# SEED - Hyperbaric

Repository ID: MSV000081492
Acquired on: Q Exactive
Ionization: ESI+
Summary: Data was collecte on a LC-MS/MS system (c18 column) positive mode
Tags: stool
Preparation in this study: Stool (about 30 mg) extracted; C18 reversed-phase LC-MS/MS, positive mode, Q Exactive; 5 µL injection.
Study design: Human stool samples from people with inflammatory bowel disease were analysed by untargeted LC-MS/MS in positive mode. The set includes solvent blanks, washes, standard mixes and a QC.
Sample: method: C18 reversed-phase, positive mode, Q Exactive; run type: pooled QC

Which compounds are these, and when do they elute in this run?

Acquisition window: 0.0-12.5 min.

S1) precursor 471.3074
58.0656 (11), 71.0857 (11, C5H11+), 81.0701 (9, C6H9+), 88.0393 (46), 95.0856 (15, C7H11+), 106.0499 (24), 155.0106 (29), 285.2426 (62, C17H33O3+), 286.2459 (34), 471.3087 (100, C27H44NaO5+ (precursor))
ID: Likely formula C27H44O5 ([M+Na]+, ion C27H44NaO5+). Class: Steroids and steroid derivatives. This ion alone may not settle the call. RT = 5.45 min

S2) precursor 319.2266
69.0702 (100, C5H9+), 80.0497 (100), 81.0700 (67, C6H9+), 93.0701 (45, C7H9+), 95.0855 (67, C7H11+), 109.1013 (50, C8H13+), 121.1013 (85, C9H13+), 137.0599 (70, C8H9O2+), 189.1640 (64, C14H21+), 191.1794 (51, C14H23+)
ID: Ion formula C20H31O3+; adduct and structure open. RT = 5.15 min

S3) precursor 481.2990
81.0702 (40, C6H9+), 95.0857 (49, C7H11+), 107.0855 (36, C8H11+), 109.1014 (44, C8H13+), 215.1796 (45, C16H23+), 306.0446 (37), 365.3214 (50), 383.3310 (76, C27H43O+ (loss of H2O4S)), 401.3424 (84, C27H45O2+ (loss of SO3)), 463.2874 (100, C27H43O4S+ (loss of H2O))
ID: Likely formula C27H48O7S ([M+H-2H2O]+, ion C27H45O5S+). Class: Steroids and steroid derivatives. RT = 5.12 min.
Chance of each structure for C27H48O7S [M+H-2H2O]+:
  CC(CCCC(C)C1CCC2C3C(O)CC4CC(O)CCC4(C)C3CC(O)C12C)COS(=O)(=O)O (in silico) 0.10
  other 0.90

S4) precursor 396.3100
60.0812 (15, C3H10N+), 69.0702 (6, C5H9+), 81.0701 (5, C6H9+), 83.0856 (4), 85.0285 (100, C4H5O2+), 95.0855 (5, C7H11+), 97.1012 (4, C7H13+), 144.1020 (4), 159.1169 (3), 396.3112 (48, C23H42NO4+ (precursor))
ID: CAR 16:2, C23H41NO4, [M+H]+; acylcarnitine by its class-specific fragments. RT = 5.79 min

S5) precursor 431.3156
95.0856 (12, C7H11+), 113.0959 (10, C7H13O+), 133.0649 (33, C9H9O+), 145.1010 (12, C11H13+), 159.1169 (12, C12H15+), 213.1644 (12, C16H21+), 227.1787 (12, C17H23+), 367.2993 (13, C26H39O+ (loss of CH2O2 + H2O)), 413.3053 (100, C27H41O3+ (loss of H2O)), 414.3079 (11)
ID: Ion formula C27H43O4+; adduct and structure open. Class: Steroids and steroid derivatives. RT = 5.22 min

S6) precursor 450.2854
67.0545 (43, C5H7+), 71.0859 (25, C5H11+), 81.0701 (70, C6H9+), 95.0856 (75, C7H11+), 107.0853 (27, C8H11+), 109.1013 (33, C8H13+), 136.0393 (100, C7H6NO2+), 154.0501 (58, C7H8NO3+), 261.2217 (31, C18H29O+), 279.2308 (43, C18H31O2+)
ID: Likely formula C25H39NO6 ([M+H]+, ion C25H40NO6+). RT = 5.67 min

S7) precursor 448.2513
67.0546 (17, C5H7+), 79.0543 (18, C6H7+), 81.0699 (16, C6H9+), 93.0700 (21, C7H9+), 116.0706 (33, C5H10NO2+), 132.0114 (100, C4H6NO2S+), 166.0534 (30, C5H12NO3S+), 192.0323 (19, C6H10NO4S+), 366.3006 (19), 448.2511 (68, C25H38NO4S+ (precursor))
ID: Level 4: C25H37NO4S | [M+H]+. RT = 5.75 min

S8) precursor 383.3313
81.0701 (50, C6H9+), 95.0854 (54, C7H11+), 107.0854 (32, C8H11+), 109.1012 (51, C8H13+), 135.1168 (30, C10H15+), 147.1167 (33, C11H15+), 161.1330 (31, C12H17+), 215.1800 (32, C16H23+), 255.2108 (31, C19H27+), 383.3311 (100, C27H43O+ (precursor))
ID: Ion formula C27H43O+; adduct and structure open. Class: Steroids and steroid derivatives. RT = 5.61 min

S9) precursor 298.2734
56.0500 (9, C3H6N+), 67.0546 (12, C5H7+), 69.0340 (12, C4H5O+), 69.0702 (9, C5H9+), 81.0700 (18, C6H9+), 95.0856 (20, C7H11+), 107.0857 (12, C8H11+), 109.1014 (8, C8H13+), 135.0803 (15), 280.2631 (100, C18H34NO+ (loss of H2O))
ID: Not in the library, but it fragments like SPB 17:1;O2 offset by +12.0000 = +C. That gives C18H35NO2 ([M+H]+). The formula is firmer than the structure. RT = 5.47 min

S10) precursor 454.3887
81.0701 (11, C6H9+), 86.0965 (12), 95.0857 (13, C7H11+), 104.1070 (73), 109.1010 (11, C8H13+), 184.0735 (11, C9H12O4+•), 365.3208 (100, C27H41+ (loss of H11NO4)), 366.3227 (15), 383.3314 (68, C27H43O+ (loss of H9NO3)), 401.3431 (20, C27H45O2+ (loss of 2 H2O + NH3))
ID: Ion formula C27H52NO4+; adduct and structure open. Class: Steroids and steroid derivatives. RT = 5.81 min

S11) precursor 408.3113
145.1013 (35, C11H13+), 149.1326 (14, C11H17+), 215.1796 (11, C16H23+), 309.2572 (100, C23H33+ (loss of CH9NO4)), 310.2606 (12), 337.2525 (24, C24H33O+ (loss of H9NO3)), 355.2635 (73, C24H35O2+ (loss of 2 H2O + NH3)), 373.2741 (71, C24H37O3+ (loss of H2O + NH3)), 374.2767 (9), 391.2852 (18, C24H39O4+ (loss of NH3))
ID: Tentative: 12-Ketolithocholic acid (C24H38O4, [M+NH4]+), CC(CCC(=O)O)C1CCC2C3CCC4CC(O)CCC4(C)C3CC(=O)C12C, or a close isomer. (Lipids and lipid-like molecules > Steroids and steroid derivatives). RT = 5.36 min

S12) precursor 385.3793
85.0285 (4), 86.0966 (100, C5H12N+), 95.0856 (5, C7H11+), 103.1227 (11, C5H15N2+), 121.0759 (4), 232.9284 (5), 350.3418 (30, C23H44NO+ (loss of H2O + NH3)), 367.3683 (90, C23H47N2O+ (loss of H2O)), 368.3696 (13), 385.3774 (59, C23H49N2O2+ (precursor))
ID: Likely formula C23H48N2O2 ([M+H]+, ion C23H49N2O2+). Class: Fatty Acyls. RT = 5.44 min.
Chance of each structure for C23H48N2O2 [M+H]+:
  CCCCCCC(O)CCCCCCCCCCC(=O)NCCCCCN (in silico) 0.06
  CCCCCCCCC(O)CCCCCCCCC(=O)NCCCCCN (in silico) 0.03
  CCCCCCCCCCCC(O)CCCCCC(=O)NCCCCCN (in silico) 0.03
  CCCCCCCCCC(O)CCCCCCCC(=O)NCCCCCN (in silico) 0.03
  other 0.85

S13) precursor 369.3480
60.0812 (9, C3H10N+), 81.0699 (8, C6H9+), 83.0492 (17, C5H7O+), 85.0285 (90, C4H5O2+), 100.0757 (100, C5H10NO+), 109.1009 (7, C8H13+), 309.2059 (10), 310.2734 (68, C19H36NO2+ (loss of C3H9N)), 311.2766 (8), 369.3475 (72, C22H45N2O2+ (precursor))
ID: Ion formula C22H45N2O2+; adduct and structure open. RT = 5.69 min

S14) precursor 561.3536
199.1481 (18, C15H19+), 209.1325 (26, C16H17+), 213.1637 (18, C16H21+), 227.1433 (23, C16H19O+), 236.0917 (33, C12H14NO4+), 319.2419 (36, C24H31+), 337.2523 (71, C24H33O+), 490.2952 (100, C31H40NO4+ (loss of H9NO3)), 491.2984 (21), 508.3057 (26, C31H42NO5+ (loss of 2 H2O + NH3))
ID: Likely formula C31H45NO7 ([M+NH4]+, ion C31H49N2O7+). Class: Steroids and steroid derivatives. RT = 5.18 min.
Chance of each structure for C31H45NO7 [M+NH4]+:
  CC(CCC(=O)Nc1ccc(O)c(C(=O)O)c1)C1CCC2C3C(O)CC4CC(O)CCC4(C)C3CC(O)C12C (in silico) 0.15
  other 0.85

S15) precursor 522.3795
55.0547 (20, C4H7+), 73.0651 (91, C4H9O+), 86.0965 (87, C5H12N+), 89.0598 (29), 132.1020 (100, C6H14NO2+), 209.1328 (27, C16H17+), 213.1637 (19, C16H21+), 319.2424 (38), 337.2520 (70), 468.3478 (86, C30H46NO3+ (loss of 3 H2O))
ID: Leucocholic acid, CC(C)CC(NC(=O)CCC(C)C1CCC2C3C(O)CC4CC(O)CCC4(C)C3CC(O)C12C)C(=O)O or a close isomer (C30H51NO6, [M+H]+). Class: Steroids and steroid derivatives. RT = 5.22 min.
Chance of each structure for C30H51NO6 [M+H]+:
  Leucocholic acid, CC(C)CC(NC(=O)CCC(C)C1CCC2C3C(O)CC4CC(O)CCC4(C)C3CC(O)C12C)C(=O)O 0.08
  Ile-CA, CCC(C)C(NC(=O)CCC(C)C1CCC2C3C(O)CC4CC(O)CCC4(C)C3CC(O)C12C)C(=O)O 0.06
  CC(CCC(=O)NCCCCCC(=O)O)C1CCC2C3C(O)CC4CC(O)CCC4(C)C3CC(O)C12C 0.06
  CCC(C)C(NC(=O)CCC(C)C1CCC2C3CC(O)C4CC(O)CCC4(C)C3CC(O)C12C)C(=O)O 0.03
  COC(=O)C(NC(=O)CCC(C)C1CCC2C3C(O)CC4CC(O)CCC4(C)C3CC(O)C12C)C(C)C 0.03
  other 0.74

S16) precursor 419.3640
81.0701 (14, C6H9+), 90.9768 (33), 95.0857 (14, C7H11+), 105.0700 (93, C8H9+), 117.0697 (29, C9H9+), 131.0857 (40, C10H11+), 355.2995 (15, C25H39O+ (loss of CH8N2O)), 384.3262 (100, C26H42NO+ (loss of H2O + NH3)), 385.3307 (20), 401.3516 (25, C26H45N2O+ (loss of H2O))
ID: Ion formula C26H47N2O2+; adduct and structure open. RT = 5.54 min

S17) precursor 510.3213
135.1169 (43, C10H15+), 147.1168 (42, C11H15+), 161.1327 (52, C12H17+), 175.1483 (49, C13H19+), 177.1276 (42, C12H17O+), 201.1639 (68, C15H21+), 236.0919 (81, C12H14NO4+), 321.2577 (42, C24H33+), 339.2685 (72, C24H35O+), 492.3109 (100, C31H42NO4+ (loss of H2O))
ID: Tentative composition C31H44NO5+. RT = 5.33 min

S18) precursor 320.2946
55.0547 (2, C4H7+), 57.0704 (1, C4H9+), 69.0702 (2, C5H9+), 80.0497 (19, C5H6N+), 83.0856 (1, C6H11+), 97.1011 (1, C7H13+), 180.1017 (1), 320.2947 (100, C21H38NO+ (precursor))
ID: Likely formula C21H38NO ([M]+, ion C21H38NO+). Class: Pyridines and derivatives. RT = 5.05 min.
Chance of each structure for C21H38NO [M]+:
  16-pyridin-1-ium-1-ylhexadecan-1-ol, OCCCCCCCCCCCCCCCC[n+]1ccccc1 0.16
  other 0.84

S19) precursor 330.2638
67.0546 (61, C5H7+), 81.0700 (100, C6H9+), 93.0699 (74, C7H9+), 95.0855 (69, C7H11+), 107.0855 (47, C8H11+), 109.1013 (44, C8H13+), 135.1170 (42, C10H15+), 139.1119 (73, C9H15O+), 195.1384 (44), 277.2149 (59)
ID: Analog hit: MG 18:2 | [M+NH4]+ | delta -42.0470 | -C3H6. So [M+NH4]+ of C18H32O4. The link is tentative. RT = 5.56 min

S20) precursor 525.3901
89.0597 (14), 145.1013 (13, C11H13+), 159.1168 (12, C12H15+), 213.1638 (12, C16H21+), 253.1951 (22, C19H25+), 355.2636 (21), 379.2998 (31, C27H39O+), 454.3316 (100, C29H44NO3+ (loss of H9NO3)), 455.3342 (18), 472.3423 (40, C29H46NO4+ (loss of 2 H2O + NH3))
ID: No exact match. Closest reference: trihydroxycholestanoic acid, CC(CCCC(C)C1CCC2C3C(O)CC4CC(O)CCC4(C)C3CC(O)C12C)C(=O)O ([M+NH4]+ 468.3684), shifted by +57.0215 (+C2H3NO). Formula C29H49NO6, [M+NH4]+. Treat the relationship as a lead only. RT = 5.27 min

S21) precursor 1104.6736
199.1483 (13, C15H19+), 209.1326 (18, C16H17+), 227.1435 (18, C16H19O+), 236.0920 (26, C12H14NO4+), 319.2421 (30, C24H31+), 337.2525 (65, C24H33O+), 490.2954 (100), 508.3059 (44, C31H42NO5+), 526.3165 (32), 544.3271 (28)
ID: Ion formula C62H94N3O14+; adduct and structure open. This ion alone may not settle the call. RT = 5.18 min

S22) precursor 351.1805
97.1011 (4), 151.0755 (4, C9H11O2+), 169.0859 (5, C9H13O3+), 181.0854 (5, C10H13O3+), 197.0809 (100, C10H13O4+), 198.0842 (4), 235.0967 (22, C13H15O4+), 255.1372 (4, C17H19O2+ (loss of C2H8O4)), 315.1580 (9, C19H23O4+ (loss of 2 H2O)), 333.1695 (17, C19H25O5+ (loss of H2O))
ID: Likely formula C19H26O6 ([M+H]+, ion C19H27O6+). RT = 5.39 min

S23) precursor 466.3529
143.0854 (11, C11H11+), 145.1016 (14, C11H13+), 251.1798 (11, C19H23+), 287.2001 (16), 313.2152 (17), 377.2840 (23, C27H37O+ (loss of H11NO4)), 395.2946 (100, C27H39O2+ (loss of H9NO3)), 396.2980 (13), 413.3058 (59, C27H41O3+ (loss of 2 H2O + NH3)), 431.3172 (17, C27H43O4+ (loss of H2O + NH3))
ID: Likely formula C27H44O5 ([M+NH4]+, ion C27H48NO5+). Class: Steroids and steroid derivatives. RT = 5.47 min

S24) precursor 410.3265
81.0700 (7, C6H9+), 135.1168 (9, C10H15+), 149.1325 (7, C11H17+), 161.1326 (7, C12H17+), 175.1482 (7, C13H19+), 195.1380 (7, C12H19O2+), 215.1797 (11, C16H23+), 339.2684 (13, C24H35O+ (loss of H9NO3)), 357.2790 (100, C24H37O2+ (loss of 2 H2O + NH3)), 358.2824 (14)
ID: ChenoDeoxyCholic acid, CC(CCC(=O)O)C1CCC2C3C(O)CC4CC(O)CCC4(C)C3CCC12C or a close isomer (C24H40O4, [M+NH4]+). Class: Steroids and steroid derivatives. RT = 5.70 min.
Chance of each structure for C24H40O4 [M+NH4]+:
  Deoxycholic acid, CC(CCC(=O)O)C1CCC2C3CCC4CC(O)CCC4(C)C3CC(O)C12C 0.30
  ChenoDeoxyCholic acid, CC(CCC(=O)O)C1CCC2C3C(O)CC4CC(O)CCC4(C)C3CCC12C 0.11
  Hyodeoxycholic acid, CC(CCC(=O)O)C1CCC2C3CC(O)C4CC(O)CCC4(C)C3CCC12C 0.09
  11beta,12beta-Dihydroxy-5beta-cholan-24-oic Acid, CC(CCC(=O)O)C1CCC2C3CCC4CCCCC4(C)C3C(O)C(O)C12C 0.05
  CC(CCC(=O)O)C1CCC2C3CCC4CC(O)CCC4(C)C3C(O)CC12C 0.05
  other 0.40

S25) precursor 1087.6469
159.1169 (12, C12H15+), 199.1485 (12, C15H19+), 209.1324 (17, C16H17+), 227.1432 (20, C16H19O+), 236.0919 (26, C12H14NO4+), 319.2420 (31, C24H31+), 337.2524 (56, C24H33O+), 490.2956 (100, C31H40NO4+), 508.3063 (35, C31H42NO5+), 526.3173 (14)
ID: Ion formula C62H91N2O14+; adduct and structure open. Class: Steroids and steroid derivatives. RT = 5.19 min.
Chance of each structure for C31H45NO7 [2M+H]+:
  CC(CCC(=O)Nc1ccc(O)c(C(=O)O)c1)C1CCC2C3C(O)CC4CC(O)CCC4(C)C3CC(O)C12C (in silico) 0.14
  other 0.86

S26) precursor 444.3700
60.0813 (12, C3H10N+), 67.0550 (4), 85.0285 (100, C4H5O2+), 95.0859 (7, C7H11+), 109.1014 (5, C8H13+), 123.1174 (4), 151.0759 (4), 165.0910 (50, C10H13O2+), 386.8713 (3), 444.3694 (46, C25H50NO5+ (precursor))
ID: Fragments are those of a acylcarnitine. Mass fits CAR 18:0;O, C25H49NO5, as [M+H]+. RT = 5.73 min

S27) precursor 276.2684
58.0656 (14, C3H8N+), 91.0543 (48, C7H7+), 92.0576 (2), 184.2061 (25, C12H26N+ (loss of C7H8)), 185.2095 (2), 224.1249 (4), 233.1298 (2), 276.2683 (100, C19H34N+ (precursor))
ID: Ion formula C19H34N+; adduct and structure open. Class: Benzene and substituted derivatives. RT = 5.40 min

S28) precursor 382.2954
60.0812 (26, C3H10N+), 69.0702 (64, C5H9+), 83.0857 (7, C6H11+), 85.0286 (100, C4H5O2+), 97.1012 (7, C7H13+), 109.1013 (21, C8H13+), 123.1169 (19, C9H15+), 144.1020 (7, C7H14NO2+), 153.1275 (6), 382.2956 (95, C22H40NO4+ (precursor))
ID: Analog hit: CAR 18:2 | [M+H]+ | delta -42.0470 | -C3H6. That gives C22H39NO4 ([M+H]+). Suggests C3H6 fewer (shorter chain). Treat the relationship as a lead only. RT = 5.34 min

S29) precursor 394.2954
60.0812 (17, C3H10N+), 67.0545 (6, C5H7+), 81.0701 (9, C6H9+), 85.0285 (100, C4H5O2+), 93.0700 (11, C7H9+), 95.0855 (7, C7H11+), 107.0855 (7, C8H11+), 121.1012 (8, C9H13+), 144.1020 (6, C7H14NO2+), 394.2961 (58, C23H40NO4+ (precursor))
ID: Lipid: CAR 16:3 (C23H39NO4, [M+H]+). Double-bond position and branching are not determined. RT = 5.59 min
